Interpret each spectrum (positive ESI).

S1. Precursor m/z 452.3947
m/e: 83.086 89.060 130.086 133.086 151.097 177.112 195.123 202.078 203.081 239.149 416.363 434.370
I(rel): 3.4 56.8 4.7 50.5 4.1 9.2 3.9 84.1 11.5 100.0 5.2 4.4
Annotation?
Likely formula C24H50O6 ([M+NH4]+, ion C24H54NO6+). Likely class: Organooxygen compounds. RT 11.2 min.
Structure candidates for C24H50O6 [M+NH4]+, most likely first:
  0.30 CCCCCCCCCCCCCCOCCOCCOCCOCCOCCO
  0.06 CCCCCCCCCCCCC(C)OCCOCCOCCOCCOCCO (in silico)
  0.03 CCCCCCCCCCCC(CC)OCCOCCOCCOCCOCCO (in silico)
  0.61 none of these
Peaks:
  151.097 C6H15O4+
  239.149 C10H23O6+

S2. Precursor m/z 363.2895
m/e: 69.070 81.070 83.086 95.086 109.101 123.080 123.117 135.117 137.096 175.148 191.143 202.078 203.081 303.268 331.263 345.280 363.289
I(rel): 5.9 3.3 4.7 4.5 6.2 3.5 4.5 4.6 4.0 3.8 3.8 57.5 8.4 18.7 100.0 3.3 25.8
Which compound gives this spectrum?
Ion formula C23H39O3+; adduct and structure open. RT 11.3 min.
Peaks:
  69.070 C5H9+
  83.086 C6H11+
  95.086 C7H11+
  109.101 C8H13+
  123.117 C9H15+
  135.117 C10H15+
  137.096 C9H13O+
  303.268 C21H35O+ (loss of C2H4O2)
  331.263 C22H35O2+ (loss of CH4O)
  363.289 C23H39O3+ precursor

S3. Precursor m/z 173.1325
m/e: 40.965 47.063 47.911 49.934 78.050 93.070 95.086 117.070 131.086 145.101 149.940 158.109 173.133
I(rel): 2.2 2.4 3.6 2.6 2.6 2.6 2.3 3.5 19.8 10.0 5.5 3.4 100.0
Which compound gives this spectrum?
Ion formula C13H17+; adduct and structure open. RT 11.4 min.
Structure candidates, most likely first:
  0.12 1,1,6-Trimethyl-1,2-dihydronaphthalene, Cc1ccc2c(c1)C=CCC2(C)C as [M+H]+
  0.04 4,4,7-trimethyl-2,3-dihydro-1H-naphthalen-1-ol, Cc1ccc2c(c1)C(O)CCC2(C)C as [M+H-H2O]+
  0.84 none of these
Peaks:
  93.070 C7H9+ (loss of C6H8)
  95.086 C7H11+ (loss of C6H6)
  117.070 C9H9+ (loss of C4H8)
  131.086 C10H11+ (loss of C3H6)
  145.101 C11H13+ (loss of C2H4)
  158.109 C12H14+•
  173.133 C13H17+ precursor

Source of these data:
Listed for the study as a whole: Synechococcus, environmental samples
MS platform: Orbitrap Exploris 480
Preparation in this study: Seawater DOM extracted by PPL SPE, mixed with Synechococcus methanol extract, redissolved in 50% methanol. Hypersil Gold C18 column, water/acetonitrile with 0.1% formic acid gradient, Orbitrap Exploris 480, HESI positive mode, MS2 DDA.
Material: marine DOM extract only
Method: Pos mode, MS2, Orbitrap Exploris 480, C18
Data set: DOM Interlab Ring Trial LCMS - Lab 26
